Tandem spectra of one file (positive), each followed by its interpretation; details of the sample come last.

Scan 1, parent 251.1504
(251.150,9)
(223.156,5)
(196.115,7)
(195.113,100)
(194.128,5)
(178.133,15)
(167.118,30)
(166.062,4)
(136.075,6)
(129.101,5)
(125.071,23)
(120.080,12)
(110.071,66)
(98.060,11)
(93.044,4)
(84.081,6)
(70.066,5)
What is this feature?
The ion is C12H19N4O2+. Class: Carboxylic acids and derivatives. Eluted at 0.4 min.
Annotated peaks: 70.066 = C4H8N+ loss of C8H11N3O2; 84.081 = C5H10N+ loss of C7H9N3O2; 93.044 = C5H5N2+ loss of C7H14N2O2; 98.060 = C5H8NO+ loss of C7H11N3O; 110.071 = C5H8N3+ loss of C7H11NO2; 120.080 = C8H10N+ loss of C4H9N3O2; 125.071 = C6H9N2O+ loss of C6H10N2O; 129.101 = C6H13N2O+ loss of C6H6N2O; 136.075 = C8H10NO+ loss of C4H9N3O; 167.118 = C9H15N2O+ loss of C3H4N2O; 178.133 = C10H16N3+ loss of C2H3NO2; 194.128 = C10H16N3O+ loss of C2H3NO; 195.113 = C10H15N2O2+ loss of C2H4N2; 223.156 = C11H19N4O+ loss of CO; 251.150 = C12H19N4O2+ precursor

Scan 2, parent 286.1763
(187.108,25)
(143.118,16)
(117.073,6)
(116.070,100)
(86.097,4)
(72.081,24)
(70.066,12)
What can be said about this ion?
Level 3: related to the [M+H]+ ion of Leucylproline, CC(C)CC(N)C(=O)N1CCCC1C(=O)O, with +C2H3NO (+57.0215 Da). So [M+H]+ of C13H23N3O4. Treat the relationship as a lead only. Eluted at 0.5 min.
Annotated peaks: 70.066 = C4H8N+; 72.081 = C4H10N+; 86.097 = C5H12N+; 116.070 = C5H10NO2+ loss of C8H14N2O2; 143.118 = C7H15N2O+ loss of C6H9NO3; 187.108 = C8H15N2O3+ loss of C5H9NO

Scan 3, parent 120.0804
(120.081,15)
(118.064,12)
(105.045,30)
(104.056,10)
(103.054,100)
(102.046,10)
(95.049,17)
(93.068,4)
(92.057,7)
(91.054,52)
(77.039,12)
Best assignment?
The ion is C8H10N+. Eluted at 0.5 min.
Annotated peaks: 77.039 = C6H5+ loss of C2H5N; 91.054 = C7H7+ loss of CH3N; 103.054 = C8H7+ loss of NH3; 120.081 = C8H10N+ precursor

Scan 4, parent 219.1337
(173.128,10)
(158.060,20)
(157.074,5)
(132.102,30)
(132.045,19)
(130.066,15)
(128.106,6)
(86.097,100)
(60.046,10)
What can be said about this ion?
Likely formula C9H18N2O4 ([M+H]+, ion C9H19N2O4+). Class: Carboxylic acids and derivatives. Eluted at 0.5 min.
Annotated peaks: 86.097 = C5H12N+ loss of C4H7NO4; 128.106 = C7H14NO+ loss of C2H5NO3; 130.066 = C9H8N+ loss of H11NO4; 132.102 = C6H14NO2+ loss of C3H5NO2; 173.128 = C8H17N2O2+ loss of CH2O2
Candidates for C9H18N2O4 [M+H]+, with the chance of each: Serylleucine, CC(C)CC(NC(=O)C(N)CO)C(=O)O, p=0.30; Ser-Ile, CCC(C)C(NC(=O)C(N)CO)C(=O)O, p=0.06; something else, p=0.64

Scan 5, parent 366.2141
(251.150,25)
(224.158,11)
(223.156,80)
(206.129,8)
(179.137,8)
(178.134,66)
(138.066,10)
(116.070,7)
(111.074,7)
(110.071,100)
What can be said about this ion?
Likely formula C17H27N5O4 ([M+H]+, ion C17H28N5O4+). Eluted at 0.6 min.
Annotated peaks: 110.071 = C5H8N3+; 116.070 = C5H10NO2+; 138.066 = C6H8N3O+; 178.134 = C10H16N3+ loss of C7H12N2O4; 206.129 = C11H16N3O+ loss of C6H12N2O3; 223.156 = C11H19N4O+ loss of C6H9NO3; 251.150 = C12H19N4O2+ loss of C5H9NO2
Candidates for C17H27N5O4 [M+H]+, with the chance of each: CC(C)CC(NC(=O)C(N)Cc1cnc[nH]1)C(=O)N1CCCC1C(=O)O, p=0.44; CCC(C)C(NC(=O)C(N)Cc1cnc[nH]1)C(=O)N1CCCC1C(=O)O, p=0.16; something else, p=0.40

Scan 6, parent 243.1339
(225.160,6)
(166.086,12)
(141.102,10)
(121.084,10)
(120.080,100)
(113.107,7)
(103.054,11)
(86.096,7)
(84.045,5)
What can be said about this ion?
The ion is C11H19N2O4+. Class: Carboxylic acids and derivatives. Eluted at 0.6 min.
Annotated peaks: 84.045 = C4H6NO+ loss of C7H13NO3; 86.096 = C5H12N+ loss of C6H7NO4; 103.054 = C8H7+ loss of C3H12N2O4; 113.107 = C6H13N2+ loss of C5H6O4; 120.080 = C8H10N+ loss of C3H9NO4; 141.102 = C7H13N2O+ loss of C4H6O3; 166.086 = C9H12NO2+ loss of C2H7NO2

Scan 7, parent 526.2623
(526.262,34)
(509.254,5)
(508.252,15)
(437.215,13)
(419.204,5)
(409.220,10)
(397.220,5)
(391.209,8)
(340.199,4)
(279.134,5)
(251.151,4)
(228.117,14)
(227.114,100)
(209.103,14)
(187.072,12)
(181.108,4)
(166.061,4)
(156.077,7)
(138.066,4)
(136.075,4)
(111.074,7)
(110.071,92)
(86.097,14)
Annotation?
Likely formula C22H35N7O8 ([M+H]+, ion C22H36N7O8+). Class: Polypeptides. Eluted at 0.7 min.
Annotated peaks: 86.097 = C5H12N+; 110.071 = C5H8N3+; 136.075 = C8H10NO+; 138.066 = C6H8N3O+; 156.077 = C6H10N3O2+; 166.061 = C7H8N3O2+; 181.108 = C8H13N4O+; 209.103 = C9H13N4O2+; 227.114 = C9H15N4O3+; 251.151 = C12H19N4O2+; 397.220 = C17H29N6O5+ loss of C5H7NO3; 409.220 = C18H29N6O5+ loss of C4H7NO3; 419.204 = C19H27N6O5+ loss of C3H9NO3; 508.252 = C22H34N7O7+ loss of H2O; 526.262 = C22H36N7O8+ precursor
Candidates for C22H35N7O8 [M+H]+, with the chance of each: CCC(C)C(NC(=O)CNC(=O)C(N)CCC(=O)O)C(=O)NC(Cc1cnc[nH]1)C(=O)NC(C)C(=O)O (in silico), p=0.14; CC(C)CC(NC(=O)CNC(=O)C(N)CCC(=O)O)C(=O)NC(Cc1cnc[nH]1)C(=O)NC(C)C(=O)O, p=0.08; something else, p=0.78

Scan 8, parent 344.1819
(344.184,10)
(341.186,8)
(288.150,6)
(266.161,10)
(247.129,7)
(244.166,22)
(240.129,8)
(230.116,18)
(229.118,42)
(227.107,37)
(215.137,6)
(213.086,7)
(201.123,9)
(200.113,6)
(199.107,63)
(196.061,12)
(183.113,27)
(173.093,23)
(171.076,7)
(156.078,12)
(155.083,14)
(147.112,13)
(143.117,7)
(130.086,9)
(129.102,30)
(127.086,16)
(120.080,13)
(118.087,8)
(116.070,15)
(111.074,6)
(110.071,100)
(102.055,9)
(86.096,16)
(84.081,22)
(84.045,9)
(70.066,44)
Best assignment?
Likely formula C15H25N3O6 ([M+H]+, ion C15H26N3O6+). Eluted at 0.7 min.
Annotated peaks: 70.066 = C4H8N+; 84.045 = C4H6NO+; 84.081 = C5H10N+; 86.096 = C5H12N+; 102.055 = C4H8NO2+; 110.071 = C5H8N3+; 116.070 = C5H10NO2+; 118.087 = C5H12NO2+; 120.080 = C8H10N+; 127.086 = C6H11N2O+; 129.102 = C6H13N2O+; 130.086 = C6H12NO2+; 143.117 = C7H15N2O+; 147.112 = C6H15N2O2+ loss of C9H11NO4; 171.076 = C7H11N2O3+ loss of C8H15NO3; 183.113 = C9H15N2O2+ loss of C6H11NO4; 196.061 = C9H10NO4+ loss of C6H16N2O2; 199.107 = C9H15N2O3+ loss of C6H11NO3; 201.123 = C9H17N2O3+ loss of C6H9NO3; 213.086 = C9H13N2O4+ loss of C6H13NO2; 229.118 = C10H17N2O4+ loss of C5H9NO2; 247.129 = C10H19N2O5+ loss of C5H7NO; 344.184 = C15H26N3O6+ precursor
Candidates for C15H25N3O6 [M+H]+, with the chance of each: Pro-Glu-Val, CC(C)C(NC(=O)C(CCC(=O)O)NC(=O)C1CCCN1)C(=O)O, p=0.19; something else, p=0.81

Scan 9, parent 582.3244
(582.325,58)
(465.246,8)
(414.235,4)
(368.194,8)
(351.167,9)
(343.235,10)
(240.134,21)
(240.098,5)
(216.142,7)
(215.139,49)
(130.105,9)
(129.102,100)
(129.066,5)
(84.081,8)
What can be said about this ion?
Likely formula C26H43N7O8 ([M+H]+, ion C26H44N7O8+). Class: Polypeptides. Eluted at 0.7 min.
Annotated peaks: 84.081 = C5H10N+; 129.066 = C5H9N2O2+; 129.102 = C6H13N2O+; 215.139 = C10H19N2O3+; 240.134 = C11H18N3O3+; 414.235 = C18H32N5O6+ loss of C8H12N2O2; 582.325 = C26H44N7O8+ precursor

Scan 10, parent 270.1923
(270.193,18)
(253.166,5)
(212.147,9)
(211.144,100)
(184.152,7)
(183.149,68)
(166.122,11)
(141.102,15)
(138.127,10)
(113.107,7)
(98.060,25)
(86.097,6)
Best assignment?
Likely formula C12H23N5O2 ([M+H]+, ion C12H24N5O2+). Class: Carboxylic acids and derivatives. Eluted at 0.8 min.
Annotated peaks: 86.097 = C5H12N+ loss of C7H12N4O2; 98.060 = C5H8NO+ loss of C7H16N4O; 113.107 = C6H13N2+ loss of C6H11N3O2; 138.127 = C9H16N+ loss of C3H8N4O2; 141.102 = C7H13N2O+ loss of C5H11N3O; 166.122 = C10H16NO+ loss of C2H8N4O; 183.149 = C10H19N2O+ loss of C2H5N3O; 211.144 = C11H19N2O2+ loss of CH5N3; 253.166 = C12H21N4O2+ loss of NH3; 270.193 = C12H24N5O2+ precursor
Candidates for C12H23N5O2 [M+H]+, with the chance of each: cyclo(L-Leu-Arg), CC(C)CC1NC(=O)C(CCCNC(=N)N)NC1=O, p=0.44; CCC(C)C1NC(=O)C(CCCNC(=N)N)NC1=O (in silico), p=0.07; something else, p=0.49

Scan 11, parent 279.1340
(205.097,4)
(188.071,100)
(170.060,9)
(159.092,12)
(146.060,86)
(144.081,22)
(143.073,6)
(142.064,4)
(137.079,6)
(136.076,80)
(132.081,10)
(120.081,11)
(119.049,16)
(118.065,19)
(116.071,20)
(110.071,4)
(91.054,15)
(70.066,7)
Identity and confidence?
Likely formula C14H18N2O4 ([M+H]+, ion C14H19N2O4+). Class: Carboxylic acids and derivatives. Eluted at 0.8 min.
Annotated peaks: 70.066 = C4H8N+; 91.054 = C7H7+ loss of C7H12N2O4; 116.071 = C5H10NO2+ loss of C9H9NO2; 118.065 = C8H8N+ loss of C6H11NO4; 119.049 = C8H7O+ loss of C6H12N2O3; 120.081 = C8H10N+ loss of C6H9NO4; 132.081 = C9H10N+ loss of C5H9NO4; 136.076 = C8H10NO+ loss of C6H9NO3; 142.064 = C10H8N+ loss of C4H11NO4; 144.081 = C10H10N+ loss of C4H9NO4; 146.060 = C9H8NO+ loss of C5H11NO3; 159.092 = C10H11N2+ loss of C4H8O4; 170.060 = C11H8NO+ loss of C3H11NO3; 188.071 = C11H10NO2+ loss of C3H9NO2; 205.097 = C11H13N2O2+ loss of C3H6O2

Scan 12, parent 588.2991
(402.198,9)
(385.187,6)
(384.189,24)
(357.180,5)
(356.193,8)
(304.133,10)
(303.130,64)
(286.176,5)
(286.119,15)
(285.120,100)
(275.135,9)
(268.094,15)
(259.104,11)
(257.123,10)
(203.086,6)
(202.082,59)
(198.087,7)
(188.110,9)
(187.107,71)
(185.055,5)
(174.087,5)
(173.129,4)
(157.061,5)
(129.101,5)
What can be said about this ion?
Likely formula C24H41N7O10 ([M+H]+, ion C24H42N7O10+). Eluted at 0.8 min.
Annotated peaks: 129.101 = C6H13N2O+; 157.061 = C6H9N2O3+; 173.129 = C8H17N2O2+; 174.087 = C6H12N3O3+; 185.055 = C7H9N2O4+; 187.107 = C8H15N2O3+; 198.087 = C8H12N3O3+; 259.104 = C9H15N4O5+; 275.135 = C10H19N4O5+; 285.120 = C11H17N4O5+; 286.119 = C15H16N3O3+; 303.130 = C11H19N4O6+; 356.193 = C15H26N5O5+; 385.187 = C19H29O8+; 402.198 = C16H28N5O7+ loss of C8H14N2O3

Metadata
Source: Bacteroides thetaiotaomicron
MS platform: impact HD
Medium: diluted BHI
Material: bacterial culture
Extract: methanol-water (1:1)
Treatment: no compound mix (control)
Setting: anaerobic
Strain: VPI-5482
Time: 48 h
Project: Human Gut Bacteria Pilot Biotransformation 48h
